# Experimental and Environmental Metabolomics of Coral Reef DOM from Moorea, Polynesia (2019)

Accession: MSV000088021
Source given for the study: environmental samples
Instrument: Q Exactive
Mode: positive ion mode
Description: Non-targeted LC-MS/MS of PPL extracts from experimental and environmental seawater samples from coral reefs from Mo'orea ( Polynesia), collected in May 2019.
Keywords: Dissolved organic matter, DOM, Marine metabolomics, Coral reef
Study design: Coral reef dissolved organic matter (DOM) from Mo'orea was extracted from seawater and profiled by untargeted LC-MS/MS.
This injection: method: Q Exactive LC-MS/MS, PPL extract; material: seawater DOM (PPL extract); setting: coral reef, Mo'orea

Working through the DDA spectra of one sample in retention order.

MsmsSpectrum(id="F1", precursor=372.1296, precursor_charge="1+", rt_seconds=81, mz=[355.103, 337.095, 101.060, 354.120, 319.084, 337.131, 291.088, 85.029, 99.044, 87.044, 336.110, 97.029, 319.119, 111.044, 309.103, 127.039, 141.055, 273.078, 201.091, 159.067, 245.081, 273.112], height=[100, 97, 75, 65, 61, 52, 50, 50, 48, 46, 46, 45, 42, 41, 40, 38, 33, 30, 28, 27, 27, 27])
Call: The ion is C16H22NO9+. Confidence 1.00.
Assigned peaks: m/z 85.029 C4H5O2+; m/z 87.044 C4H7O2+; m/z 97.029 C5H5O2+; m/z 99.044 C5H7O2+; m/z 101.060 C5H9O2+; m/z 111.044 C6H7O2+; m/z 127.039 C6H7O3+; m/z 141.055 C7H9O3+; m/z 201.091 C13H13O2+; m/z 245.081 C14H13O4+; m/z 355.103 C16H19O9+ loss of NH3

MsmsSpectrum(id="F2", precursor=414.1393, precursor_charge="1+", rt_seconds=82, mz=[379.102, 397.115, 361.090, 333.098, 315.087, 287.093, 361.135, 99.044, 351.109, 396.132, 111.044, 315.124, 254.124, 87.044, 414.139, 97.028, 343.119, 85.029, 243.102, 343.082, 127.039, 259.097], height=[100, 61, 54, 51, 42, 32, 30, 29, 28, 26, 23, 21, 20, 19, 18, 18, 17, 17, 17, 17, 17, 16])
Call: Ion C18H24NO10+, likely [M+NH4]+ of C18H20O10; structure open. Confidence 0.95.
Assigned peaks: m/z 85.029 C4H5O2+; m/z 87.044 C4H7O2+; m/z 97.028 C5H5O2+; m/z 99.044 C5H7O2+; m/z 111.044 C6H7O2+; m/z 127.039 C6H7O3+; m/z 243.102 C15H15O3+; m/z 259.097 C15H15O4+; m/z 315.087 C17H15O6+ loss of CH9NO4; m/z 333.098 C17H17O7+ loss of CH7NO3; m/z 343.082 C18H15O7+ loss of H9NO3; m/z 379.102 C18H19O9+ loss of H2O + NH3; m/z 414.139 C18H24NO10+ (precursor)

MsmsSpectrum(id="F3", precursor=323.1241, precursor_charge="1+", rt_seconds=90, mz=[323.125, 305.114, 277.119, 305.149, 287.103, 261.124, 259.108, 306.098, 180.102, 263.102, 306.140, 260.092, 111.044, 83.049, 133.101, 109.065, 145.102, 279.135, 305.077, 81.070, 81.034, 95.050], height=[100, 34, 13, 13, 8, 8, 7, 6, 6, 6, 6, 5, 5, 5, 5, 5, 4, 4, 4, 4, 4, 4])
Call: The ion is C15H19N2O6+. Confidence 0.99.
Assigned peaks: m/z 81.034 C5H5O+; m/z 81.070 C6H9+; m/z 83.049 C5H7O+; m/z 95.050 C6H7O+; m/z 109.065 C7H9O+; m/z 111.044 C6H7O2+; m/z 133.101 C10H13+; m/z 145.102 C11H13+; m/z 180.102 C10H14NO2+; m/z 259.108 C14H15N2O3+ loss of CH2O2 + H2O; m/z 260.092 C14H14NO4+ loss of CH5NO2; m/z 261.124 C14H17N2O3+ loss of CH2O3; m/z 263.102 C13H15N2O4+ loss of C2H4O2; m/z 277.119 C14H17N2O4+ loss of CH2O2; m/z 279.135 C14H19N2O4+ loss of CO2; m/z 287.103 C15H15N2O4+ loss of 2 H2O; m/z 305.114 C15H17N2O5+ loss of H2O; m/z 306.098 C15H16NO6+ loss of NH3; m/z 323.125 C15H19N2O6+ (precursor)

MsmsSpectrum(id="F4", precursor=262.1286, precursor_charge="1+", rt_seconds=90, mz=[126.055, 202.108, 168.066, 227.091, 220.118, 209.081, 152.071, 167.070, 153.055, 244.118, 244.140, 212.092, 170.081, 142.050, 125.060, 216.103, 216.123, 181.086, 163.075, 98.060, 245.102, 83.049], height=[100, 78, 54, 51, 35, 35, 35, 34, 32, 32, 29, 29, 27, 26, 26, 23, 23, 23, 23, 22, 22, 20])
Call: The ion is C11H20NO6+. Confidence 0.99.
Assigned peaks: m/z 83.049 C5H7O+; m/z 98.060 C5H8NO+; m/z 125.060 C7H9O2+; m/z 126.055 C6H8NO2+; m/z 142.050 C6H8NO3+; m/z 152.071 C8H10NO2+; m/z 153.055 C8H9O3+; m/z 163.075 C10H11O2+ loss of CH9NO4; m/z 167.070 C9H11O3+ loss of C2H9NO3; m/z 168.066 C8H10NO3+ loss of C3H10O3; m/z 170.081 C8H12NO3+ loss of C3H8O3; m/z 181.086 C10H13O3+ loss of CH7NO3; m/z 202.108 C9H16NO4+ loss of C2H4O2; m/z 209.081 C11H13O4+ loss of 2 H2O + NH3; m/z 212.092 C10H14NO4+ loss of CH6O2; m/z 216.123 C10H18NO4+ loss of CH2O2; m/z 220.118 C9H18NO5+ loss of C2H2O; m/z 227.091 C11H15O5+ loss of H2O + NH3; m/z 244.118 C11H18NO5+ loss of H2O; m/z 245.102 C11H17O6+ loss of NH3

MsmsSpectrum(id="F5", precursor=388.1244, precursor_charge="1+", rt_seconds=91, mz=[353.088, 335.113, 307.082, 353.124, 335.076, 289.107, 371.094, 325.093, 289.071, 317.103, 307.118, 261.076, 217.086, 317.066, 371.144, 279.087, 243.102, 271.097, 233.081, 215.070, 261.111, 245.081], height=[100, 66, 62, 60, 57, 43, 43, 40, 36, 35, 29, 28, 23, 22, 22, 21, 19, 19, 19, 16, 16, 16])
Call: Ion C16H22NO10+, likely [M+NH4]+ of C16H18O10; structure open. Confidence 0.94.
Assigned peaks: m/z 215.070 C13H11O3+; m/z 217.086 C13H13O3+; m/z 233.081 C13H13O4+; m/z 243.102 C15H15O3+; m/z 245.081 C14H13O4+; m/z 261.076 C14H13O5+; m/z 279.087 C14H15O6+; m/z 289.071 C15H13O6+ loss of CH9NO4; m/z 307.082 C15H15O7+ loss of CH7NO3; m/z 317.066 C16H13O7+ loss of H9NO3; m/z 325.093 C15H17O8+ loss of CH5NO2; m/z 335.076 C16H15O8+ loss of 2 H2O + NH3; m/z 353.088 C16H17O9+ loss of H2O + NH3

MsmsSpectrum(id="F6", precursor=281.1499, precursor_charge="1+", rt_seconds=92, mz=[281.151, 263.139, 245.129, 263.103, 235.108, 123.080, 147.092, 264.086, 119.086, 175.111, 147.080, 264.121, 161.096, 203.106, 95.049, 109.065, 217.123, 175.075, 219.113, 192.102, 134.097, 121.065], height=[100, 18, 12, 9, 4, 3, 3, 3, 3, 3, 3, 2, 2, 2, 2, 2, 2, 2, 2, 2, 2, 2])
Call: The ion is C14H21N2O4+. Confidence 0.95.
Assigned peaks: m/z 95.049 C6H7O+; m/z 109.065 C7H9O+; m/z 119.086 C9H11+; m/z 121.065 C8H9O+; m/z 123.080 C8H11O+; m/z 134.097 C9H12N+; m/z 147.080 C10H11O+; m/z 147.092 C9H11N2+; m/z 161.096 C11H13O+; m/z 175.075 C11H11O2+; m/z 175.111 C12H15O+; m/z 192.102 C11H14NO2+ loss of C3H7NO2; m/z 203.106 C13H15O2+ loss of CH6N2O2; m/z 219.113 C12H15N2O2+ loss of C2H6O2; m/z 235.108 C12H15N2O3+ loss of C2H6O; m/z 245.129 C14H17N2O2+ loss of 2 H2O; m/z 263.139 C14H19N2O3+ loss of H2O; m/z 281.151 C14H21N2O4+ (precursor)

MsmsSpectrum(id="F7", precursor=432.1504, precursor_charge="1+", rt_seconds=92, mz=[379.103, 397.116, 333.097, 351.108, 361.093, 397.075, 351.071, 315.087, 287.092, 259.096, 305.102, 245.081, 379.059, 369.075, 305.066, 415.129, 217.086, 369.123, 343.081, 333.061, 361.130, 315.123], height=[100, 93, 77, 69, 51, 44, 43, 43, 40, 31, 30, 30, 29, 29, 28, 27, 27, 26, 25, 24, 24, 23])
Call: Ion C18H26NO11+, likely [M+NH4]+ of C18H22O11; structure open. Confidence 0.96.
Assigned peaks: m/z 217.086 C13H13O3+; m/z 259.096 C15H15O4+; m/z 287.092 C16H15O5+; m/z 305.066 C15H13O7+; m/z 305.102 C16H17O6+; m/z 315.087 C17H15O6+; m/z 333.061 C16H13O8+ loss of C2H13NO3; m/z 333.097 C17H17O7+ loss of CH9NO4; m/z 343.081 C18H15O7+ loss of H11NO4; m/z 351.071 C16H15O9+ loss of C2H11NO2; m/z 351.108 C17H19O8+ loss of CH7NO3; m/z 361.093 C18H17O8+ loss of H9NO3; m/z 379.103 C18H19O9+ loss of 2 H2O + NH3

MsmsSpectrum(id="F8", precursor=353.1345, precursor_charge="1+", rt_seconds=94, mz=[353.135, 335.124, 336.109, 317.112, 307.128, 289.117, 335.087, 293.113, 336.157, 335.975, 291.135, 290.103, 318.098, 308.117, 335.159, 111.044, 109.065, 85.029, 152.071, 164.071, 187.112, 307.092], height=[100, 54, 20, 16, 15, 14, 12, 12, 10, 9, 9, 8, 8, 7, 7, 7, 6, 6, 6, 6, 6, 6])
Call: Best ion formula, uncertain: C16H21N2O7+. Confidence 0.60.
Assigned peaks: m/z 85.029 C4H5O2+; m/z 109.065 C7H9O+; m/z 111.044 C6H7O2+; m/z 152.071 C8H10NO2+; m/z 164.071 C9H10NO2+; m/z 187.112 C13H15O+; m/z 290.103 C15H16NO5+ loss of CH5NO2; m/z 291.135 C15H19N2O4+ loss of CH2O3; m/z 293.113 C14H17N2O5+ loss of C2H4O2; m/z 307.092 C14H15N2O6+ loss of C2H6O; m/z 307.128 C15H19N2O5+ loss of CH2O2; m/z 318.098 C16H16NO6+ loss of H2O + NH3; m/z 335.124 C16H19N2O6+ loss of H2O; m/z 336.109 C16H18NO7+ loss of NH3; m/z 353.135 C16H21N2O7+ (precursor)
